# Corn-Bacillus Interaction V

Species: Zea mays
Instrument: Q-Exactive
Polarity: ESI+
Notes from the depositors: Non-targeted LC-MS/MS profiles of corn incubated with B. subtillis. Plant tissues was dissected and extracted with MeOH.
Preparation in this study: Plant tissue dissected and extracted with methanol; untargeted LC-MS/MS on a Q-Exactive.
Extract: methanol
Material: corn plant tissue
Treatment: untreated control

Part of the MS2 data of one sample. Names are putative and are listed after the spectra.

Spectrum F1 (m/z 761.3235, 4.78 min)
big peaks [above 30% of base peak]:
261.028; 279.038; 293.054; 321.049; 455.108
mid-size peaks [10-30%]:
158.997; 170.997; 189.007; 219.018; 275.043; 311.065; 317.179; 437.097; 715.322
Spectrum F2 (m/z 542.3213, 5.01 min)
big peaks [above 30% of base peak]:
146.982 [C2H5NaO4P+]; 483.249 [C23H41NaO7P+ (loss of C3H9N)]
mid-size peaks [10-30%]:
86.097 [C5H12N+]; 337.274 [C21H37O3+]; 484.252; 542.321 [C26H50NNaO7P+ precursor]
small peaks [below 10%]:
81.070 [C6H9+]; 83.086 [C6H11+]; 93.070 [C7H9+]; 95.086 [C7H11+]; 104.107 [C5H14NO+]; 109.101 [C8H13+]; 338.277; 359.256
Spectrum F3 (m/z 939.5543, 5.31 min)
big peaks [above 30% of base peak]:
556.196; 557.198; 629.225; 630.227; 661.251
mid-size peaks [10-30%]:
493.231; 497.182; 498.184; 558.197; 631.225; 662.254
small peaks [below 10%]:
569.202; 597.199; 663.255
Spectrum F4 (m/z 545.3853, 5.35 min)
big peaks [above 30% of base peak]:
81.034 [C5H5O+]; 81.070 [C6H9+]; 83.086 [C6H11+]; 93.070 [C7H9+]; 95.086 [C7H11+]; 97.101 [C7H13+]; 107.086 [C8H11+]; 109.101 [C8H13+]; 119.086 [C9H11+]; 121.101; 267.159 [C15H23O4+]; 335.258 [C21H35O3+]; 527.373 [C33H51O5+ (loss of H2O)]; 545.385 [C33H53O6+ precursor]
Spectrum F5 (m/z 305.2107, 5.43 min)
big peaks [above 30% of base peak]:
81.070 [C6H9+]; 93.070 [C7H9+]; 95.049 [C6H7O+]; 95.086 [C7H11+]; 107.086 [C8H11+]; 125.096 [C8H13O+]; 131.086 [C10H11+]; 145.101 [C11H13+]; 149.096 [C10H13O+]; 163.112 [C11H15O+]; 275.200 [C18H27O2+ (loss of CH2O)]
mid-size peaks [10-30%]:
97.101 [C7H13+]; 121.101; 133.101 [C10H13+]
Spectrum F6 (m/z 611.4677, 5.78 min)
big peaks [above 30% of base peak]:
81.070 [C6H9+]; 89.060; 93.070 [C7H9+]; 95.086 [C7H11+]; 105.070 [C8H9+]; 107.086 [C8H11+]; 109.101 [C8H13+]; 119.086 [C9H11+]; 121.101; 133.101 [C10H13+]; 145.101 [C11H13+]; 147.117 [C11H15+]; 159.117 [C12H15+]; 611.474 [C39H63O5+ precursor]
Spectrum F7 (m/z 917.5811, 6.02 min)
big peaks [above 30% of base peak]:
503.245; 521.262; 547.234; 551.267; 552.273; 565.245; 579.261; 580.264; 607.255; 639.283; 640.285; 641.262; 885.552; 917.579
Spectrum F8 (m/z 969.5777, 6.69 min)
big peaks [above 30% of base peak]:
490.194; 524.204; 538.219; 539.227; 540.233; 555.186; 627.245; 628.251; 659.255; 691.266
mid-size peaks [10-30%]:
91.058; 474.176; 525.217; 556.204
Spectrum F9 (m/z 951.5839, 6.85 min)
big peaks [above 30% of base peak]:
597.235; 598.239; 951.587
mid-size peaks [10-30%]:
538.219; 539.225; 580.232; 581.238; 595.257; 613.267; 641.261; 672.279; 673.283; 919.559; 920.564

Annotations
F1 (761.3235): Not annotated.
F2 (542.3213): The ion is C26H50NNaO7P+. Confidence 0.98.
F3 (939.5543): Unassigned.
F4 (545.3853): Tentative composition C33H53O6+.
F5 (305.2107): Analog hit: FA 18:3;O2 | [M+H-H2O]+ | delta +12.0000 | +C. Ion formula C19H29O3+. Treat the relationship as a lead only.
F6 (611.4677): Level 3: related to DG 36:6, with -H2 (-2.0157 Da). So [M+H]+ of C39H62O5. Reads as two fewer hydrogens (one more ring or double bond). The link is tentative.
F7 (917.5811): No annotation.
F8 (969.5777): Unknown.
F9 (951.5839): Unassigned.
